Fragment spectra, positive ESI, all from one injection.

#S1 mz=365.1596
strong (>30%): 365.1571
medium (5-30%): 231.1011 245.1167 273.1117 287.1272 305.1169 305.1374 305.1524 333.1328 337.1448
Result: No confident match or formula. It comes off at 8.8 min.

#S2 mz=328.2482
strong (>30%): 140.1070 [C8H14NO+] 158.1176 [C8H16NO2+] 176.1281 [C8H18NO3+] 328.2480 [C18H34NO4+ (precursor)]
medium (5-30%): 95.0860 98.0969 99.0810 123.0806 [C8H11O+] 141.0910 311.2214
Result: [M+H]+ of C18H33NO4; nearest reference CC(C)CC1NC(=O)CCCCCCCC(C)OC(=O)CC1O, or a close isomer. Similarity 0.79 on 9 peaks. It comes off at 9.6 min.

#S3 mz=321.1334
strong (>30%): 321.1324 [C17H21O6+ (precursor)]
medium (5-30%): 201.0911 [C13H13O2+] 215.1066 [C14H15O2+] 229.0861 [C14H13O3+ (C3H8O3 lost)] 243.1017 [C15H15O3+ (C2H6O3 lost)] 247.0965 [C14H15O4+ (C3H6O2 lost)] 261.0755 [C14H13O5+ (C3H8O lost)] 261.1119 [C15H17O4+ (C2H4O2 lost)] 289.1048 293.1178
Result: Composition C17H21O6+; not identified further. It comes off at 8.5 min.

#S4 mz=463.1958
strong (>30%): 463.1944 [C24H31O9+ (precursor)]
medium (5-30%): 219.2399 303.3466 311.1284 [C19H19O4+] 385.1648 [C22H25O6+ (C2H6O3 lost)] 403.1394 [C21H23O8+ (C3H8O lost)] 403.1756 [C22H27O7+ (C2H4O2 lost)] 431.1702 [C23H27O8+ (CH4O lost)]
weak (<5%): 371.1502 [C21H23O6+ (C3H8O3 lost)] 445.1847
Result: Composition C24H31O9+; not identified further. It comes off at 9.6 min.

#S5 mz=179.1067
strong (>30%): 179.1069 [C11H15O2+ (precursor)]
medium (5-30%): 105.0703 [C8H9+ (C3H6O2 lost)] 119.0858 [C9H11+ (C2H4O2 lost)] 133.1013 [C10H13+ (CH2O2 lost)] 151.1119 [C10H15O+ (CO lost)] 161.0962 [C11H13O+ (H2O lost)]
weak (<5%): 91.0548 [C7H7+ (C4H8O2 lost)] 107.0859 [C8H11+ (C3H4O2 lost)] 137.0962 [C9H13O+ (C2H2O lost)] 151.0754 [C9H11O2+ (C2H4 lost)]
Result: Composition C11H15O2+; not identified further. It comes off at 9.2 min.

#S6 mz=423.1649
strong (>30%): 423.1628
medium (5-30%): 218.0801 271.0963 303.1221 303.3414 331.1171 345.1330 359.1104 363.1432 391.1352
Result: Unassigned. It comes off at 9.2 min.

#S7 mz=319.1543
strong (>30%): 319.1536 [C18H23O5+ (precursor)]
medium (5-30%): 199.0756 [C13H11O2+] 199.1119 [C14H15O+] 213.0912 [C14H13O2+] 231.1020 [C14H15O3+ (C4H8O2 lost)] 245.1175 [C15H17O3+ (C3H6O2 lost)] 259.0964 [C15H15O4+ (C3H8O lost)] 259.1329 [C16H19O3+ (C2H4O2 lost)] 287.0908 287.1268
Result: Composition C18H23O5+; not identified further. It comes off at 8.8 min.

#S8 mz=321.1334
strong (>30%): 321.1322 [C17H21O6+ (precursor)]
medium (5-30%): 173.0962 [C12H13O+] 201.0910 [C13H13O2+] 215.1068 [C14H15O2+] 229.0862 [C14H13O3+ (C3H8O3 lost)] 243.1018 [C15H15O3+ (C2H6O3 lost)] 247.0964 [C14H15O4+ (C3H6O2 lost)] 261.0755 [C14H13O5+ (C3H8O lost)] 261.1119 [C15H17O4+ (C2H4O2 lost)] 289.1068 [C16H17O5+ (CH4O lost)]
Result: Composition C17H21O6+; not identified further. It comes off at 8.7 min.

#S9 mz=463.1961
strong (>30%): 463.1944 [C24H31O9+ (precursor)]
medium (5-30%): 219.2398 303.3334 371.1121 403.1404 [C21H23O8+ (C3H8O lost)] 431.1326 431.1696 [C23H27O8+ (CH4O lost)]
weak (<5%): 227.1067 [C15H15O2+] 325.1069 339.1214
Result: Composition C24H31O9+; not identified further. It comes off at 9.5 min.
Possible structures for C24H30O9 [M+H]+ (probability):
- COC(=O)C1CC(OC(C)=O)C(=O)C2C1(C)CCC1C(=O)OC(C(O)c3ccco3)CC12C (0.38)
- COC(=O)C1CC(OC(C)=O)C(=O)C2C1(C)CCC1C(=O)OC(c3ccoc3CO)CC12C (0.17)
- not listed (0.45)

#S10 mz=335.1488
strong (>30%): 335.1478 [C18H23O6+ (precursor)]
medium (5-30%): 215.1070 [C14H15O2+] 229.0865 [C14H13O3+] 229.1225 [C15H17O2+] 257.1172 [C16H17O3+ (C2H6O3 lost)] 261.1119 [C15H17O4+ (C3H6O2 lost)] 275.0911 [C15H15O5+ (C3H8O lost)] 275.1070 275.1275 [C16H19O4+ (C2H4O2 lost)] 303.1205
Result: Composition C18H23O6+; not identified further. It comes off at 9.1 min.

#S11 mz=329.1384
strong (>30%): 329.1374 [C19H21O5+ (precursor)]
medium (5-30%): 223.1118 [C16H15O+] 227.1068 [C15H15O2+] 241.1224 [C16H17O2+ (C3H4O3 lost)] 255.1016 [C16H15O3+ (C3H6O2 lost)] 269.0807 [C16H13O4+ (C3H8O lost)] 269.1171 [C17H17O3+ (C2H4O2 lost)] 269.1533 283.1329 [C18H19O3+ (CH2O2 lost)] 297.1118 [C18H17O4+ (CH4O lost)]
Result: Composition C19H21O5+; not identified further. It comes off at 8.5 min.

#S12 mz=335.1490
strong (>30%): 335.1481 [C18H23O6+ (precursor)]
medium (5-30%): 201.0912 [C13H13O2+] 215.1068 [C14H15O2+] 229.1225 [C15H17O2+] 243.1018 [C15H15O3+ (C3H8O3 lost)] 257.1172 [C16H17O3+ (C2H6O3 lost)] 261.1121 [C15H17O4+ (C3H6O2 lost)] 275.0913 [C15H15O5+ (C3H8O lost)] 275.1276 [C16H19O4+ (C2H4O2 lost)] 303.1227 [C17H19O5+ (CH4O lost)]
Result: Composition C18H23O6+; not identified further. It comes off at 9.0 min.

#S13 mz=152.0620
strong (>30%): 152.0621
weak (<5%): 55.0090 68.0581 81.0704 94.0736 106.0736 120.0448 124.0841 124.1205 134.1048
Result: Unassigned. It comes off at 9.3 min.

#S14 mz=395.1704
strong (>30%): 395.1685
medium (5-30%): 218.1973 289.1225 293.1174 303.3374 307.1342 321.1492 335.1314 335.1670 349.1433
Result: Unknown. It comes off at 9.3 min.

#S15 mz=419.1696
strong (>30%): 419.1686 [C22H27O8+ (precursor)]
medium (5-30%): 239.1069 [C16H15O2+] 253.0864 [C16H13O3+] 285.1114 313.1432 [C19H21O4+] 327.1216 359.1103 359.1463 387.1457 [C21H23O7+ (CH4O lost)] 401.1587 [C22H25O7+ (H2O lost)]
Result: Composition C22H27O8+; not identified further. It comes off at 8.8 min.

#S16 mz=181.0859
strong (>30%): 135.0807 [C9H11O+ (CH2O2 lost)] 181.0862 [C10H13O3+ (precursor)]
medium (5-30%): 93.0705 [C7H9+ (C3H4O3 lost)] 107.0861 [C8H11+ (C2H2O3 lost)] 117.0703 121.0652 [C8H9O+ (C2H4O2 lost)] 149.0600 153.0912 [C9H13O2+ (CO lost)] 163.0755 [C10H11O2+ (H2O lost)]
weak (<5%): 166.0781
Result: Level 3: related to the [M+H-H2O]+ ion of 3,4-dihydroxyphenylglycol, OCC(O)c1ccc(O)c(O)c1, with +C2H4 (+28.0313 Da). (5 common, 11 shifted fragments) That gives C10H13O3+. The scaffold is a hypothesis. It comes off at 8.7 min.

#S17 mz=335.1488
strong (>30%): 335.1481 [C18H23O6+ (precursor)]
medium (5-30%): 201.0910 [C13H13O2+] 215.1069 [C14H15O2+] 229.0864 [C14H13O3+] 229.1224 [C15H17O2+] 243.1015 [C15H15O3+ (C3H8O3 lost)] 257.1170 [C16H17O3+ (C2H6O3 lost)] 275.0913 [C15H15O5+ (C3H8O lost)] 275.1071 275.1277 [C16H19O4+ (C2H4O2 lost)]
Result: Composition C18H23O6+; not identified further. It comes off at 8.6 min.

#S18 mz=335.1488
strong (>30%): 335.1479 [C18H23O6+ (precursor)]
medium (5-30%): 215.1067 [C14H15O2+] 229.1225 [C15H17O2+] 243.1017 [C15H15O3+ (C3H8O3 lost)] 257.1174 [C16H17O3+ (C2H6O3 lost)] 261.1123 [C15H17O4+ (C3H6O2 lost)] 275.0913 [C15H15O5+ (C3H8O lost)] 275.1070 275.1278 [C16H19O4+ (C2H4O2 lost)] 303.1227 [C17H19O5+ (CH4O lost)]
Result: Composition C18H23O6+; not identified further. It comes off at 9.4 min.

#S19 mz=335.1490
strong (>30%): 335.1483 [C18H23O6+ (precursor)]
medium (5-30%): 215.0704 [C13H11O3+] 215.1068 [C14H15O2+] 229.0862 [C14H13O3+] 257.1174 [C16H17O3+ (C2H6O3 lost)] 275.0913 [C15H15O5+ (C3H8O lost)] 275.1073 275.1279 [C16H19O4+ (C2H4O2 lost)] 303.1228 [C17H19O5+ (CH4O lost)] 303.1723
Result: Composition C18H23O6+; not identified further. It comes off at 8.9 min.

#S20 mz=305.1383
strong (>30%): 245.1175 [C15H17O3+ (C2H4O2 lost)] 305.1381 [C17H21O5+ (precursor)]
medium (5-30%): 185.0961 [C13H13O+] 199.1117 [C14H15O+] 213.0911 [C14H13O2+ (C3H8O3 lost)] 217.0862 [C13H13O3+ (C4H8O2 lost)] 217.1224 [C14H17O2+ (C3H4O3 lost)] 231.1019 [C14H15O3+ (C3H6O2 lost)] 245.0812 [C14H13O4+ (C3H8O lost)] 273.1118 [C16H17O4+ (CH4O lost)]
Result: Composition C17H21O5+; not identified further. It comes off at 9.0 min.

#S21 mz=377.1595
strong (>30%): 377.1592 [C20H25O7+ (precursor)]
medium (5-30%): 229.0862 [C14H13O3+] 257.1172 [C16H17O3+] 271.0963 [C16H15O4+] 271.1331 [C17H19O3+] 285.1118 [C17H17O4+ (C3H8O3 lost)] 299.1273 [C18H19O4+ (C2H6O3 lost)] 317.0999 317.1388 [C18H21O5+ (C2H4O2 lost)] 345.1299
Result: Composition C20H25O7+; not identified further. It comes off at 8.8 min.

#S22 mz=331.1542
strong (>30%): 331.1529 [C19H23O5+ (precursor)]
medium (5-30%): 211.1119 [C15H15O+] 239.1068 [C16H15O2+ (C3H8O3 lost)] 243.1019 [C15H15O3+ (C4H8O2 lost)] 243.1384 [C16H19O2+ (C3H4O3 lost)] 257.1172 [C16H17O3+ (C3H6O2 lost)] 271.0965 [C16H15O4+ (C3H8O lost)] 271.1329 [C17H19O3+ (C2H4O2 lost)] 299.1275 [C18H19O4+ (CH4O lost)] 313.1431 [C19H21O4+ (H2O lost)]
Result: Composition C19H23O5+; not identified further. It comes off at 9.3 min.

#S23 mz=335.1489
strong (>30%): 335.1478 [C18H23O6+ (precursor)]
medium (5-30%): 201.0912 [C13H13O2+] 215.1068 [C14H15O2+] 229.1226 [C15H17O2+] 243.1017 [C15H15O3+ (C3H8O3 lost)] 257.1173 [C16H17O3+ (C2H6O3 lost)] 261.1120 [C15H17O4+ (C3H6O2 lost)] 275.0911 [C15H15O5+ (C3H8O lost)] 275.1276 [C16H19O4+ (C2H4O2 lost)] 303.1215
Result: Composition C18H23O6+; not identified further. It comes off at 9.5 min.

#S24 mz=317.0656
strong (>30%): 302.0421 [C15H10O7+•] 317.0657 [C16H13O7+ (precursor)]
medium (5-30%): 243.1015 257.0807 257.1169
weak (<5%): 197.0960 229.0861 [C14H13O3+ (C2O4 lost)] 229.1222 257.1291 285.1105
Result: Composition C16H13O7+; not identified further. It comes off at 8.6 min.

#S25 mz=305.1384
strong (>30%): 305.1381 [C17H21O5+ (precursor)]
medium (5-30%): 185.0962 [C13H13O+] 217.0862 [C13H13O3+ (C4H8O2 lost)] 217.1224 [C14H17O2+ (C3H4O3 lost)] 227.1068 [C15H15O2+ (C2H6O3 lost)] 231.1018 [C14H15O3+ (C3H6O2 lost)] 245.0814 [C14H13O4+ (C3H8O lost)] 245.1176 [C15H17O3+ (C2H4O2 lost)] 259.1333 [C16H19O3+ (CH2O2 lost)] 273.1119 [C16H17O4+ (CH4O lost)]
Result: Composition C17H21O5+; not identified further. It comes off at 9.5 min.

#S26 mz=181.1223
strong (>30%): 181.1225 [C11H17O2+ (precursor)]
medium (5-30%): 107.0860 [C8H11+ (C3H6O2 lost)] 135.1170 [C10H15+ (CH2O2 lost)] 163.1118 [C11H15O+ (H2O lost)]
weak (<5%): 93.0705 [C7H9+ (C4H8O2 lost)] 95.0861 [C7H11+ (C4H6O2 lost)] 121.1015 [C9H13+ (C2H4O2 lost)] 125.0600 [C7H9O2+ (C4H8 lost)] 139.0754 [C8H11O2+ (C3H6 lost)] 145.1013 [C11H13+ (2 H2O lost)]
Result: [M+H]+ of Dihydroactinidiolide (C11H16O2); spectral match. CC1(C)CCCC2(C)OC(=O)C=C12. It comes off at 9.6 min.

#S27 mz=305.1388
strong (>30%): 305.1383 [C17H21O5+ (precursor)]
medium (5-30%): 185.0963 [C13H13O+] 199.1119 [C14H15O+] 213.0912 [C14H13O2+ (C3H8O3 lost)] 217.0862 [C13H13O3+ (C4H8O2 lost)] 227.1069 [C15H15O2+ (C2H6O3 lost)] 231.1019 [C14H15O3+ (C3H6O2 lost)] 245.0812 [C14H13O4+ (C3H8O lost)] 245.1175 [C15H17O3+ (C2H4O2 lost)] 273.1116 [C16H17O4+ (CH4O lost)]
Result: Composition C17H21O5+; not identified further. It comes off at 8.8 min.

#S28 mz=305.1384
strong (>30%): 305.1377 [C17H21O5+ (precursor)]
medium (5-30%): 185.0962 [C13H13O+] 217.0861 [C13H13O3+ (C4H8O2 lost)] 227.1066 [C15H15O2+ (C2H6O3 lost)] 231.1018 [C14H15O3+ (C3H6O2 lost)] 245.0810 [C14H13O4+ (C3H8O lost)] 245.1173 [C15H17O3+ (C2H4O2 lost)] 259.1328 [C16H19O3+ (CH2O2 lost)] 273.0748 273.1118 [C16H17O4+ (CH4O lost)]
Result: Composition C17H21O5+; not identified further. It comes off at 8.5 min.

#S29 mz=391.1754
strong (>30%): 391.1743 [C21H27O7+ (precursor)]
medium (5-30%): 243.1014 [C15H15O3+] 257.1173 [C16H17O3+] 271.0966 [C16H15O4+] 285.1120 [C17H17O4+] 313.1420 331.1161 331.1509 359.1100 359.1472
Result: Ion C21H27O7+, likely [M+H]+ of C21H26O7; structure open. It comes off at 9.2 min.

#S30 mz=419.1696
strong (>30%): 419.1692 [C22H27O8+ (precursor)]
medium (5-30%): 281.1166 [C18H17O3+] 299.1274 [C18H19O4+] 313.1060 327.1201 341.1377 [C20H21O5+ (C2H6O3 lost)] 359.1456 387.1089 387.1456 [C21H23O7+ (CH4O lost)] 401.1602 [C22H25O7+ (H2O lost)]
Result: Composition C22H27O8+; not identified further. It comes off at 8.6 min.

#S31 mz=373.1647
strong (>30%): 373.1641 [C21H25O6+ (precursor)]
medium (5-30%): 239.1067 [C16H15O2+] 253.1224 [C17H17O2+] 267.1019 [C17H15O3+] 267.1378 [C18H19O2+] 281.1171 [C18H17O3+ (C3H8O3 lost)] 295.1330 [C19H19O3+ (C2H6O3 lost)] 313.1065 [C18H17O5+ (C3H8O lost)] 313.1429 [C19H21O4+ (C2H4O2 lost)] 341.1373
Result: Ion formula probably C21H25O6+. It comes off at 9.3 min.

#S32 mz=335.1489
strong (>30%): 335.1479 [C18H23O6+ (precursor)]
medium (5-30%): 201.0911 [C13H13O2+] 215.0704 [C13H11O3+] 215.1067 [C14H15O2+] 229.0862 [C14H13O3+] 243.1017 [C15H15O3+ (C3H8O3 lost)] 261.1118 [C15H17O4+ (C3H6O2 lost)] 275.0909 [C15H15O5+ (C3H8O lost)] 275.1069 275.1274 [C16H19O4+ (C2H4O2 lost)]
Result: Composition C18H23O6+; not identified further. It comes off at 8.7 min.

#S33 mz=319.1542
strong (>30%): 319.1535 [C18H23O5+ (precursor)]
medium (5-30%): 199.1118 [C14H15O+] 213.0910 [C14H13O2+] 227.1068 [C15H15O2+ (C3H8O3 lost)] 231.1019 [C14H15O3+ (C4H8O2 lost)] 245.1175 [C15H17O3+ (C3H6O2 lost)] 259.0966 [C15H15O4+ (C3H8O lost)] 259.1331 [C16H19O3+ (C2H4O2 lost)] 287.0906 287.1270
Result: Composition C18H23O5+; not identified further. It comes off at 8.9 min.

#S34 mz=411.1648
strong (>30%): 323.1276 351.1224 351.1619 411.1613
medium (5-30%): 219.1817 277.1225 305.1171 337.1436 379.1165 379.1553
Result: No confident match or formula. It comes off at 9.0 min.

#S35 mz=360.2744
strong (>30%): 60.0452 [C2H6NO+] 173.1173 [C9H17O3+] 187.1330 [C10H19O3+] 360.2743 [C19H38NO5+ (precursor)]
medium (5-30%): 142.1228 [C8H16NO+] 155.1067 [C9H15O2+] 160.1333 [C8H18NO2+] 225.1485 228.1594 [C12H22NO3+] 246.1700 [C12H24NO4+]
Result: Ion C19H38NO5+, likely [M+H]+ of C19H37NO5; structure open. It comes off at 8.9 min.

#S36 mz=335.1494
strong (>30%): 335.1484 [C18H23O6+ (precursor)]
medium (5-30%): 201.0910 [C13H13O2+] 215.0705 [C13H11O3+] 215.1070 [C14H15O2+] 229.0862 [C14H13O3+] 229.1225 [C15H17O2+] 275.0914 [C15H15O5+ (C3H8O lost)] 275.1074 275.1278 [C16H19O4+ (C2H4O2 lost)] 303.1197
Result: Composition C18H23O6+; not identified further. It comes off at 8.8 min.

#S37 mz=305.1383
strong (>30%): 305.1379 [C17H21O5+ (precursor)]
medium (5-30%): 185.0962 [C13H13O+] 213.0910 [C14H13O2+ (C3H8O3 lost)] 217.0861 [C13H13O3+ (C4H8O2 lost)] 227.1067 [C15H15O2+ (C2H6O3 lost)] 231.1018 [C14H15O3+ (C3H6O2 lost)] 245.0811 [C14H13O4+ (C3H8O lost)] 245.1174 [C15H17O3+ (C2H4O2 lost)] 259.1330 [C16H19O3+ (CH2O2 lost)] 273.1113
Result: Composition C17H21O5+; not identified further. It comes off at 8.7 min.

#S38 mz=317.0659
strong (>30%): 302.0421 [C15H10O7+•] 317.0657 [C16H13O7+ (precursor)]
medium (5-30%): 257.0807 257.1165
weak (<5%): 197.0961 229.0858 [C14H13O3+ (C2O4 lost)] 229.1223 243.1016 271.1327 285.1108
Result: Composition C16H13O7+; not identified further. It comes off at 8.5 min.

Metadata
Listed for the study as a whole: Synechococcus, environmental samples
Instrument: Orbitrap QExactive HF
Preparation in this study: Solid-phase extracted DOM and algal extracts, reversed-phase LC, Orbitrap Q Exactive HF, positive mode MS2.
Material: mixture of algal extract and marine DOM
Data set: DOM Interlab-LCMS 2021 - lab15
MassIVE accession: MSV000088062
